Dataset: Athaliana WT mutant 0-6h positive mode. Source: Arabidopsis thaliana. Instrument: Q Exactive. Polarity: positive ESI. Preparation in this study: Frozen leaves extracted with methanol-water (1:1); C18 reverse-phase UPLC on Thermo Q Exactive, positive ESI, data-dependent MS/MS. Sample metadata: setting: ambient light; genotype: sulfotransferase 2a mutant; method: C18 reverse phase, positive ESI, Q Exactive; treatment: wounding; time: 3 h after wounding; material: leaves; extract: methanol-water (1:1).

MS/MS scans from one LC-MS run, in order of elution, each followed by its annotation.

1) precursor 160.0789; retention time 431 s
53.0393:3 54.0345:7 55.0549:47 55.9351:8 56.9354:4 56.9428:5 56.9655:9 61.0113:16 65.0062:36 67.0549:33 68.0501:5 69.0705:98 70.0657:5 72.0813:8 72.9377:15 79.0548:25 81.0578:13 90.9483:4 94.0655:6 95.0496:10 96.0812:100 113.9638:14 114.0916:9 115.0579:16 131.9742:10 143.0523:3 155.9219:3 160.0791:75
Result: The ion is C7H14NOS+. Confidence 0.98.
Peak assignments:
  54.0345 C3H4N+
  55.0549 C4H7+
  61.0113 C2H5S+
  65.0062 CH5OS+
  67.0549 C5H7+
  68.0501 C4H6N+
  69.0705 C5H9+
  70.0657 C4H8N+
  72.0813 C4H10N+
  79.0548 C6H7+
  94.0655 C6H8N+
  95.0496 C6H7O+
  96.0812 C6H10N+
  114.0916 C6H12NO+
  115.0579 C6H11S+
  160.0791 C7H14NOS+ precursor

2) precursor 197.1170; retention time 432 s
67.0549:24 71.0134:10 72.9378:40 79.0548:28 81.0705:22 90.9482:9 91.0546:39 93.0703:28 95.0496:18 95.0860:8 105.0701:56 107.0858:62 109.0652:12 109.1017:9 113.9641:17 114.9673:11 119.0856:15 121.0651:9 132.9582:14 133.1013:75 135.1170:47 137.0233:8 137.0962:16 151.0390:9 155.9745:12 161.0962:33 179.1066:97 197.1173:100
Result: C11H16O3, [M+H]+: Loliolide or an isomer (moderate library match). O=C1C=C2C(C)(C)CC(O)CC2(C)O1. Compound class: Benzofurans.
Peak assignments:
  79.0548 C6H7+
  81.0705 C6H9+
  91.0546 C7H7+
  93.0703 C7H9+
  95.0496 C6H7O+
  95.0860 C7H11+
  105.0701 C8H9+
  107.0858 C8H11+
  109.0652 C7H9O+
  109.1017 C8H13+
  119.0856 C9H11+
  121.0651 C8H9O+
  133.1013 C10H13+
  135.1170 C10H15+
  137.0962 C9H13O+
  161.0962 C11H13O+
  179.1066 C11H15O2+
  197.1173 C11H17O3+ precursor

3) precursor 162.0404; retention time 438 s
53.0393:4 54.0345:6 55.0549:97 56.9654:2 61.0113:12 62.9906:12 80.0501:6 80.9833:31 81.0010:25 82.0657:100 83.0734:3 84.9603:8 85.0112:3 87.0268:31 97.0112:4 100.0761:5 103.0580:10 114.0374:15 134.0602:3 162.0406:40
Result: Ion C6H12NS2+, likely [M+H]+ of C6H11NS2; structure open. Likely class: Organic disulfides. Confidence 0.96.
Structure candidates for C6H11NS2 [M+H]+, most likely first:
  5-(methyldisulfanyl)pentanenitrile, CSSCCCCC#N 0.17
  4-(Methylthio)butyl thiocyanate, CSCCCCSC#N 0.03
  something else 0.80
Peak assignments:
  54.0345 C3H4N+
  55.0549 C4H7+
  61.0113 C2H5S+
  80.0501 C5H6N+
  80.9833 CH5S2+
  82.0657 C5H8N+
  87.0268 C4H7S+
  97.0112 C5H5S+
  103.0580 C5H11S+
  114.0374 C5H8NS+
  162.0406 C6H12NS2+ precursor

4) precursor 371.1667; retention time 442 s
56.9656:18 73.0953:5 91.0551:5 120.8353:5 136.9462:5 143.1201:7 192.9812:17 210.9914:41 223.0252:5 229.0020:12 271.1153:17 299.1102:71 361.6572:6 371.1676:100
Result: Unassigned.

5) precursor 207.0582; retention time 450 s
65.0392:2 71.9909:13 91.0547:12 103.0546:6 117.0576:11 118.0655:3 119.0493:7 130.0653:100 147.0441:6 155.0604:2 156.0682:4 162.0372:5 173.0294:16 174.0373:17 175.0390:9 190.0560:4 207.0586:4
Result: The ion is C10H11N2OS+. Likely class: Indoles and derivatives. Confidence 1.00.
Peak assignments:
  71.9909 C2H2NS+
  91.0547 C7H7+
  103.0546 C8H7+
  117.0576 C8H7N+•
  119.0493 C8H7O+
  130.0653 C9H8N+
  162.0372 C9H8NS+
  173.0294 C10H7NS+•
  207.0586 C10H11N2OS+ precursor
